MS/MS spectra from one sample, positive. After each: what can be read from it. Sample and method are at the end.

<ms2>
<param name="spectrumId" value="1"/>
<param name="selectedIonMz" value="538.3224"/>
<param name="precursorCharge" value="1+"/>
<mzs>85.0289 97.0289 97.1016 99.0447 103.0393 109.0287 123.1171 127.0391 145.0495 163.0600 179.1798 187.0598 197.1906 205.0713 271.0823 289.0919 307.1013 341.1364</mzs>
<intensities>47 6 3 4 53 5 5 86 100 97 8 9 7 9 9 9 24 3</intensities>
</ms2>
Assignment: Likely formula C25H44O11 ([M+NH4]+, ion C25H48NO11+). Estimated probability 0.99. Retention time: 303 s.
Peaks:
85.0289: C4H5O2+
97.0289: C5H5O2+
103.0393: C4H7O3+
109.0287: C6H5O2+
123.1171: C9H15+
127.0391: C6H7O3+
145.0495: C6H9O4+
163.0600: C6H11O5+
179.1798: C13H23+
187.0598: C8H11O5+
197.1906: C13H25O+
205.0713: C8H13O6+
271.0823: C12H15O7+
289.0919: C12H17O8+
307.1013: C12H19O9+

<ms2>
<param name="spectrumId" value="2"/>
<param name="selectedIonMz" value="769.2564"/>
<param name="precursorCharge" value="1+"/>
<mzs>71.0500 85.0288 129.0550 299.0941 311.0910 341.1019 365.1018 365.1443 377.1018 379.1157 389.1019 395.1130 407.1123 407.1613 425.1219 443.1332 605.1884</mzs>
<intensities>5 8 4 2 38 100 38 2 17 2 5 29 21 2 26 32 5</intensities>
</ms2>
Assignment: Likely formula C35H44O19 ([M+H]+, ion C35H45O19+). Estimated probability 0.99. Retention time: 299 s.
Peaks:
71.0500: C4H7O+
85.0288: C4H5O2+
311.0910: C18H15O5+
341.1019: C19H17O6+
365.1018: C21H17O6+
377.1018: C22H17O6+
389.1019: C23H17O6+
395.1130: C22H19O7+
407.1123: C23H19O7+
425.1219: C23H21O8+
443.1332: C23H23O9+
605.1884: C29H33O14+ (loss of C6H12O5)
Structure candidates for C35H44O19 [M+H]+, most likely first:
0.06 COc1ccc(-c2cc(=O)c3c(O)c(C4OC(CO)C(O)C(O)C4OC4OC(CO)C(O)C(O)C4OC4OC(C)C(O)C(O)C4O)c(OC)cc3o2)cc1 (in silico)
0.06 COc1ccc(-c2cc(=O)c3c(O)c(C4OC(CO)C(O)C(OC5OC(CO)C(O)C(O)C5O)C4OC4OC(C)C(O)C(O)C4O)c(OC)cc3o2)cc1 (in silico)
0.88 something else

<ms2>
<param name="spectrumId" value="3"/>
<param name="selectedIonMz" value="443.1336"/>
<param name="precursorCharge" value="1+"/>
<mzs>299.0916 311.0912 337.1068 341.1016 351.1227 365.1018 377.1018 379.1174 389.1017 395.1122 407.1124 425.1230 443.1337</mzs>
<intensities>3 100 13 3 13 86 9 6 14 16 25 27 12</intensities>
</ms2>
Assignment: Ion formula C23H23O9+; adduct and structure open. Possibly formed in the source. Estimated probability 0.99. Retention time: 305 s.
Peaks:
311.0912: C18H15O5+ (loss of C5H8O4)
337.1068: C20H17O5+ (loss of C3H6O4)
351.1227: C21H19O5+ (loss of C2H4O4)
365.1018: C21H17O6+ (loss of C2H6O3)
377.1018: C22H17O6+ (loss of CH6O3)
379.1174: C22H19O6+ (loss of CH2O2 + H2O)
389.1017: C23H17O6+ (loss of 3 H2O)
395.1122: C22H19O7+ (loss of CH4O2)
407.1124: C23H19O7+ (loss of 2 H2O)
425.1230: C23H21O8+ (loss of H2O)
443.1337: C23H23O9+ precursor

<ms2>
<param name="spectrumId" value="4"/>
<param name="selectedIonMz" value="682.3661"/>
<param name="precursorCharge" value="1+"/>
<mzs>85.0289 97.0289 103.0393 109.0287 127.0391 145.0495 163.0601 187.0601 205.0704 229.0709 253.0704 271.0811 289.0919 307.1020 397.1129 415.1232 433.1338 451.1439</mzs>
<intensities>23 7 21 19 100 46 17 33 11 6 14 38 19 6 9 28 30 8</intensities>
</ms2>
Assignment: Likely formula C31H52O15 ([M+NH4]+, ion C31H56NO15+). Estimated probability 0.98. Retention time: 284 s.
Peaks:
85.0289: C4H5O2+
97.0289: C5H5O2+
103.0393: C4H7O3+
109.0287: C6H5O2+
127.0391: C6H7O3+
145.0495: C6H9O4+
163.0601: C6H11O5+
187.0601: C8H11O5+
205.0704: C8H13O6+
229.0709: C10H13O6+
253.0704: C12H13O6+
271.0811: C12H15O7+
289.0919: C12H17O8+
307.1020: C12H19O9+
451.1439: C18H27O13+

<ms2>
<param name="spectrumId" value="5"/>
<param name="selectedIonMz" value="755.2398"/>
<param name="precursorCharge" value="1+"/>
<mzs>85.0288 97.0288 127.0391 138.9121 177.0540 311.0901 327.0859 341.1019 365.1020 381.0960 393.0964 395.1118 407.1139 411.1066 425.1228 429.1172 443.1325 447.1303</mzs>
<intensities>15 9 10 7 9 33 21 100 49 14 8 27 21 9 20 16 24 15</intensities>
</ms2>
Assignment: Likely formula C34H42O19 ([M+H]+, ion C34H43O19+). Estimated probability 0.98. Retention time: 304 s.
Peaks:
85.0288: C4H5O2+
97.0288: C5H5O2+
127.0391: C6H7O3+
177.0540: C10H9O3+
327.0859: C18H15O6+
341.1019: C19H17O6+
365.1020: C21H17O6+
381.0960: C21H17O7+
393.0964: C22H17O7+
395.1118: C22H19O7+
407.1139: C23H19O7+
411.1066: C22H19O8+
425.1228: C23H21O8+
429.1172: C22H21O9+
443.1325: C23H23O9+
447.1303: C22H23O10+

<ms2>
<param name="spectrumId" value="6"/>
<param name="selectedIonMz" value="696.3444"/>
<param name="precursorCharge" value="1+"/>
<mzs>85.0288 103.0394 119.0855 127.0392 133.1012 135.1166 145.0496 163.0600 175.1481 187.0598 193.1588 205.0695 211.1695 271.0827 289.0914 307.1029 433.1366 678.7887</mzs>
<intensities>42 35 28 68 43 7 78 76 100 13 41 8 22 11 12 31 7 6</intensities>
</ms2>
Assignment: Likely formula C31H50O16 ([M+NH4]+, ion C31H54NO16+). Estimated probability 0.99. Retention time: 287 s.
Peaks:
85.0288: C4H5O2+
103.0394: C4H7O3+
119.0855: C9H11+
127.0392: C6H7O3+
133.1012: C10H13+
135.1166: C10H15+
145.0496: C6H9O4+
163.0600: C6H11O5+
175.1481: C13H19+
187.0598: C8H11O5+
193.1588: C13H21O+
211.1695: C13H23O2+
289.0914: C12H17O8+
307.1029: C12H19O9+

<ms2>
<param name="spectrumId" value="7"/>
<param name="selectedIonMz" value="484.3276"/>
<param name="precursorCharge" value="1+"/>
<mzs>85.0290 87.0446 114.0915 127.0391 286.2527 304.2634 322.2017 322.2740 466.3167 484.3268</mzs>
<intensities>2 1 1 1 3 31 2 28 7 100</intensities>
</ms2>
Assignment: Likely formula C26H45NO7 ([M+H]+, ion C26H46NO7+). Estimated probability 0.87. Retention time: 299 s.
Peaks:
85.0290: C4H5O2+
286.2527: C20H32N+ (loss of C6H14O7)
304.2634: C20H34NO+ (loss of C6H12O6)
322.2017: C18H28NO4+ (loss of C8H18O3)
322.2740: C20H36NO2+ (loss of C6H10O5)
466.3167: C26H44NO6+ (loss of H2O)
484.3268: C26H46NO7+ precursor

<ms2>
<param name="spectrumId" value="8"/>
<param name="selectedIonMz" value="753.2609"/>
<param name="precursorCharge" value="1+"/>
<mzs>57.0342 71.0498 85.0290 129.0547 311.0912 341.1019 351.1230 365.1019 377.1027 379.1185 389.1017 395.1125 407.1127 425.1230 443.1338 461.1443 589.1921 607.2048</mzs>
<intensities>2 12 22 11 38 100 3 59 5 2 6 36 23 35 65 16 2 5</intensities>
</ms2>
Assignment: Likely formula C35H44O18 ([M+H]+, ion C35H45O18+). Likely class: Flavonoids. Estimated probability 0.99. Retention time: 307 s.
Peaks:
71.0498: C4H7O+
85.0290: C4H5O2+
129.0547: C6H9O3+
311.0912: C18H15O5+
341.1019: C19H17O6+
365.1019: C21H17O6+
377.1027: C22H17O6+
389.1017: C23H17O6+
395.1125: C22H19O7+
407.1127: C23H19O7+
425.1230: C23H21O8+
443.1338: C23H23O9+
461.1443: C23H25O10+
607.2048: C29H35O14+ (loss of C6H10O4)

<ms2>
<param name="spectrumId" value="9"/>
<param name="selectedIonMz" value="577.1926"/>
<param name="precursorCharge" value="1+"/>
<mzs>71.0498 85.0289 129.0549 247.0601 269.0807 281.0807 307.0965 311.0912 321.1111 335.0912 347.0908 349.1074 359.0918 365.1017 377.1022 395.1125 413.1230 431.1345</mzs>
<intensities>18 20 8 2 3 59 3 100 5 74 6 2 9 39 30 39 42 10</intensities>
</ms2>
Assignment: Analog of embinin (COc1ccc(-c2cc(=O)c3c(O)c(C4OC(CO)C(O)C(O)C4OC4OC(C)C(O)C(O)C4O)c(OC)cc3o2)cc1); mass difference -30.0106, -CH2O. 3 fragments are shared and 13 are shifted. Ion C28H33O13+, neutral C28H32O13. Retention time: 300 s.
Peaks:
71.0498: C4H7O+
85.0289: C4H5O2+
129.0549: C6H9O3+
269.0807: C16H13O4+
281.0807: C17H13O4+
307.0965: C19H15O4+
311.0912: C18H15O5+
321.1111: C20H17O4+
335.0912: C20H15O5+
349.1074: C21H17O5+
365.1017: C21H17O6+
395.1125: C22H19O7+ (loss of C6H14O6)
413.1230: C22H21O8+ (loss of C6H12O5)

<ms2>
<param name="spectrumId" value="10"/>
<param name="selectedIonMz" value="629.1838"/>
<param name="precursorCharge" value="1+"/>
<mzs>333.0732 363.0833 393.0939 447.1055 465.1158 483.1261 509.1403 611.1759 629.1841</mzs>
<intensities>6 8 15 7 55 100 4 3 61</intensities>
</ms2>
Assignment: [M+Na]+ of C29H34O14: embinin, COc1ccc(-c2cc(=O)c3c(O)c(C4OC(CO)C(O)C(O)C4OC4OC(C)C(O)C(O)C4O)c(OC)cc3o2)cc1, or an isomer much like it. Estimated probability 0.96. Retention time: 307 s.
Peaks:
333.0732: C18H14NaO5+
363.0833: C19H16NaO6+
393.0939: C20H18NaO7+
447.1055: C23H20NaO8+ (loss of C6H14O6)
465.1158: C23H22NaO9+ (loss of C6H12O5)
483.1261: C23H24NaO10+ (loss of C6H10O4)
629.1841: C29H34NaO14+ precursor
Structure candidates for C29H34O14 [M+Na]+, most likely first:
0.38 embinin, COc1ccc(-c2cc(=O)c3c(O)c(C4OC(CO)C(O)C(O)C4OC4OC(C)C(O)C(O)C4O)c(OC)cc3o2)cc1
0.62 something else

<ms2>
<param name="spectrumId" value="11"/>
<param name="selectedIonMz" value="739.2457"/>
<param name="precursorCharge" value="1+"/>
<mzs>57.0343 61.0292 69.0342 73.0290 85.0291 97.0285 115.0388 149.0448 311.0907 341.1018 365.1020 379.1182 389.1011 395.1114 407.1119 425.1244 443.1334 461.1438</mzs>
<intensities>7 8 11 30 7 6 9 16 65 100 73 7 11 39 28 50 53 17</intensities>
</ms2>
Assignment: Likely formula C34H42O18 ([M+H]+, ion C34H43O18+). Estimated probability 0.97. Retention time: 298 s.
Peaks:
57.0343: C3H5O+
61.0292: C2H5O2+
69.0342: C4H5O+
73.0290: C3H5O2+
85.0291: C4H5O2+
97.0285: C5H5O2+
115.0388: C5H7O3+
149.0448: C5H9O5+
311.0907: C18H15O5+
341.1018: C19H17O6+
365.1020: C21H17O6+
379.1182: C22H19O6+
389.1011: C23H17O6+
395.1114: C22H19O7+
407.1119: C23H19O7+
425.1244: C23H21O8+
443.1334: C23H23O9+
461.1438: C23H25O10+

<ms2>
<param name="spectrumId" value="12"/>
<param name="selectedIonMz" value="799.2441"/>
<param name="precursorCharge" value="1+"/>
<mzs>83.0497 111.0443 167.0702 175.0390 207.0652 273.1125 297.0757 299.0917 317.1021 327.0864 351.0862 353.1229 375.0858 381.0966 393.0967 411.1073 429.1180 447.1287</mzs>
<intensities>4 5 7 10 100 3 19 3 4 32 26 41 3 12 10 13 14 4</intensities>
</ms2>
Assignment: Likely formula C39H42O18 ([M+H]+, ion C39H43O18+). Likely class: Flavonoids. Estimated probability 0.99. Retention time: 302 s.
Peaks:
83.0497: C5H7O+
111.0443: C6H7O2+
167.0702: C9H11O3+
175.0390: C10H7O3+
207.0652: C11H11O4+
297.0757: C17H13O5+
317.1021: C17H17O6+
327.0864: C18H15O6+
351.0862: C20H15O6+
353.1229: C17H21O8+
381.0966: C21H17O7+
393.0967: C22H17O7+
411.1073: C22H19O8+
429.1180: C22H21O9+
447.1287: C22H23O10+

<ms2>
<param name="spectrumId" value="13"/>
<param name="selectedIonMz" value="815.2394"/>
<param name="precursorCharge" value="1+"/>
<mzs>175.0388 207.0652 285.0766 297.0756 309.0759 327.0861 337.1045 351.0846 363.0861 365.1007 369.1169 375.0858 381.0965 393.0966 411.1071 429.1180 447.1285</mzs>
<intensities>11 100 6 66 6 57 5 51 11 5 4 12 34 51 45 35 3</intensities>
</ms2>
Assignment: Likely formula C39H42O19 ([M+H]+, ion C39H43O19+). Likely class: Flavonoids. Estimated probability 1.00. Retention time: 303 s.
Peaks:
175.0388: C10H7O3+
207.0652: C11H11O4+
285.0766: C16H13O5+
297.0756: C17H13O5+
309.0759: C18H13O5+
327.0861: C18H15O6+
363.0861: C21H15O6+
369.1169: C17H21O9+
375.0858: C22H15O6+
381.0965: C21H17O7+
393.0966: C22H17O7+
411.1071: C22H19O8+
429.1180: C22H21O9+
Structure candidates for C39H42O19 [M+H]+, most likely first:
0.24 Spinosin 6'''-(E)-sinapoyl ester, COc1cc(C=CC(=O)OCC2OC(OC3C(c4c(OC)cc5oc(-c6ccc(O)cc6)cc(=O)c5c4O)OC(CO)C(O)C3O)C(O)C(O)C2O)cc(OC)c1O
0.76 something else

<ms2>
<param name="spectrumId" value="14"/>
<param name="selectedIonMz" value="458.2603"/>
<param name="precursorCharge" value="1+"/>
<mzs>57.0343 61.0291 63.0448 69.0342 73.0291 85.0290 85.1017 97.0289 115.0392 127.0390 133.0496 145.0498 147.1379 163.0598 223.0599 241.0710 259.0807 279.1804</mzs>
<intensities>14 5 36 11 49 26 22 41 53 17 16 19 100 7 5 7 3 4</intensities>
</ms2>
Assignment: Likely formula C19H36O11 ([M+NH4]+, ion C19H40NO11+). Estimated probability 0.95. Retention time: 300 s.
Peaks:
57.0343: C3H5O+
61.0291: C2H5O2+
63.0448: C2H7O2+
69.0342: C4H5O+
73.0291: C3H5O2+
85.0290: C4H5O2+
85.1017: C6H13+
97.0289: C5H5O2+
115.0392: C5H7O3+
127.0390: C6H7O3+
133.0496: C5H9O4+
145.0498: C6H9O4+
147.1379: C8H19O2+
163.0598: C6H11O5+
223.0599: C11H11O5+
241.0710: C11H13O6+
Structure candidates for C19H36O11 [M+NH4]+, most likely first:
0.10 CCCCCCOCCOC1OC(COC2OCC(O)C(O)C2O)C(O)C(O)C1O (in silico)
0.90 something else

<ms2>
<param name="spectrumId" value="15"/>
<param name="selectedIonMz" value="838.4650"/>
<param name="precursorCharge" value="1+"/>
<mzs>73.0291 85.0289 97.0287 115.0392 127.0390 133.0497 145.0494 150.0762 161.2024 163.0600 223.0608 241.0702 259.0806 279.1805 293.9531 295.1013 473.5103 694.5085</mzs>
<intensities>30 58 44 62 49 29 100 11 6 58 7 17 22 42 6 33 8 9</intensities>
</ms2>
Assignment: Likely formula C18H34O10 ([2M+NH4]+, ion C36H72NO20+). This ion alone may not settle the call. Estimated probability 0.91. Retention time: 296 s.
Peaks:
73.0291: C3H5O2+
85.0289: C4H5O2+
97.0287: C5H5O2+
115.0392: C5H7O3+
127.0390: C6H7O3+
133.0497: C5H9O4+
145.0494: C6H9O4+
150.0762: C5H12NO4+
163.0600: C6H11O5+
223.0608: C11H11O5+
241.0702: C11H13O6+
259.0806: C11H15O7+
279.1805: C13H27O6+

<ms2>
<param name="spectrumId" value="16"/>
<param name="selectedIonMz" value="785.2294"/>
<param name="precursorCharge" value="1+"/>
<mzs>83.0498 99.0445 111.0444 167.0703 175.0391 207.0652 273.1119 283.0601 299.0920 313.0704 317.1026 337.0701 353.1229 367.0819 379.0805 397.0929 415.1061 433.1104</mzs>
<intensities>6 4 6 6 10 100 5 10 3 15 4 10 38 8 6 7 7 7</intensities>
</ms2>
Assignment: Likely formula C38H40O18 ([M+H]+, ion C38H41O18+). Estimated probability 0.99. Retention time: 298 s.
Peaks:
83.0498: C5H7O+
99.0445: C5H7O2+
111.0444: C6H7O2+
167.0703: C9H11O3+
175.0391: C10H7O3+
207.0652: C11H11O4+
273.1119: C16H17O4+
283.0601: C16H11O5+
313.0704: C17H13O6+
337.0701: C19H13O6+
353.1229: C17H21O8+
367.0819: C20H15O7+
379.0805: C21H15O7+
397.0929: C21H17O8+
Structure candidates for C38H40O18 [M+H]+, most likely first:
0.18 COc1cc(C=CC(=O)OC2C(C)OC(OC3C(c4c(O)cc5oc(-c6ccc(O)cc6)cc(=O)c5c4O)OC(CO)C(O)C3O)C(O)C2O)cc(OC)c1O (in silico)
0.03 COc1cc(C=CC(=O)OC2C(OC3C(c4c(O)cc5oc(-c6ccc(O)cc6)cc(=O)c5c4O)OC(CO)C(O)C3O)OC(C)C(O)C2O)cc(OC)c1O (in silico)
0.79 something else

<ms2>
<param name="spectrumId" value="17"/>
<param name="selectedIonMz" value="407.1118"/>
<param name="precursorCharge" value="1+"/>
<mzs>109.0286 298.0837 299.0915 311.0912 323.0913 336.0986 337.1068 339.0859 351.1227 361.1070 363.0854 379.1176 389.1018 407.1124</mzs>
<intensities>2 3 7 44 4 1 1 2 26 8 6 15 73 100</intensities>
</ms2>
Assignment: Ion formula C23H19O7+; adduct and structure open. Estimated probability 0.94. Retention time: 306 s.
Peaks:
299.0915: C17H15O5+ (loss of C6H4O2)
311.0912: C18H15O5+ (loss of C5H4O2)
323.0913: C19H15O5+ (loss of C4H4O2)
351.1227: C21H19O5+ (loss of C2O2)
361.1070: C22H17O5+ (loss of CH2O2)
363.0854: C21H15O6+ (loss of C2H4O)
379.1176: C22H19O6+ (loss of CO)
389.1018: C23H17O6+ (loss of H2O)
407.1124: C23H19O7+ precursor

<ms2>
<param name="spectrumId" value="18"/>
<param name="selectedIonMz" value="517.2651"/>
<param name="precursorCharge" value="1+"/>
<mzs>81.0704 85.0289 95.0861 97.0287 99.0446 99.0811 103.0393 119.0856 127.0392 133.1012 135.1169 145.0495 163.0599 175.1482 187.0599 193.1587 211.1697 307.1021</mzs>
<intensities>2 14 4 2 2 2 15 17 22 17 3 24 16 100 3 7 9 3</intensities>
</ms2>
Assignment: Ion formula C25H41O11+; adduct and structure open. Estimated probability 0.97. Retention time: 292 s.
Peaks:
85.0289: C4H5O2+
103.0393: C4H7O3+
119.0856: C9H11+
127.0392: C6H7O3+
133.1012: C10H13+
145.0495: C6H9O4+
163.0599: C6H11O5+
175.1482: C13H19+
193.1587: C13H21O+
211.1697: C13H23O2+

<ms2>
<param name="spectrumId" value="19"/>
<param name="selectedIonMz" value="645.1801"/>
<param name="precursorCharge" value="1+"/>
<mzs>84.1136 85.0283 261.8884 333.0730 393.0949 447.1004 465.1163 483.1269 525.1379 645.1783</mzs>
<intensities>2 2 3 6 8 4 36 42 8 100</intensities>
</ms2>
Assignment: Likely formula C29H34O15 ([M+Na]+, ion C29H34NaO15+). Estimated probability 0.98. Retention time: 300 s.
Peaks:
85.0283: C4H5O2+
333.0730: C18H14NaO5+
393.0949: C20H18NaO7+
465.1163: C23H22NaO9+ (loss of C6H12O6)
483.1269: C23H24NaO10+ (loss of C6H10O5)
645.1783: C29H34NaO15+ precursor
Structure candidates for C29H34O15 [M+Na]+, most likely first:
0.30 COc1ccc(-c2cc(=O)c3c(O)c(C4OC(CO)C(O)C(O)C4OC4OC(CO)C(O)C(O)C4O)c(OC)cc3o2)cc1
0.70 something else

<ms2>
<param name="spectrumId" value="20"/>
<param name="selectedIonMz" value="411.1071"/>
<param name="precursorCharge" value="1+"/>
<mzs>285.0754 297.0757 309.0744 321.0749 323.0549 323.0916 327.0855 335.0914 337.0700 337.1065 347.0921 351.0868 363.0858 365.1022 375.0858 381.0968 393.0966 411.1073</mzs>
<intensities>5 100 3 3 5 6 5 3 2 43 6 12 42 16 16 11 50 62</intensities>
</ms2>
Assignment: Ion formula C22H19O8+; adduct and structure open. Estimated probability 0.99. Retention time: 302 s.
Peaks:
285.0754: C16H13O5+ (loss of C6H6O3)
297.0757: C17H13O5+ (loss of C5H6O3)
323.0549: C18H11O6+ (loss of C4H8O2)
323.0916: C19H15O5+ (loss of C3H4O3)
327.0855: C18H15O6+ (loss of C4H4O2)
337.1065: C20H17O5+ (loss of C2H2O3)
347.0921: C21H15O5+ (loss of CH2O2 + H2O)
351.0868: C20H15O6+ (loss of C2H4O2)
363.0858: C21H15O6+ (loss of CH4O2)
365.1022: C21H17O6+ (loss of CH2O2)
375.0858: C22H15O6+ (loss of 2 H2O)
381.0968: C21H17O7+ (loss of CH2O)
393.0966: C22H17O7+ (loss of H2O)
411.1073: C22H19O8+ precursor

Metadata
Sample origin: Anthurium andraeanum
Acquired on: Orbitrap Fusion
Material: leaf
Setting: botanical garden, adult live plants
Study: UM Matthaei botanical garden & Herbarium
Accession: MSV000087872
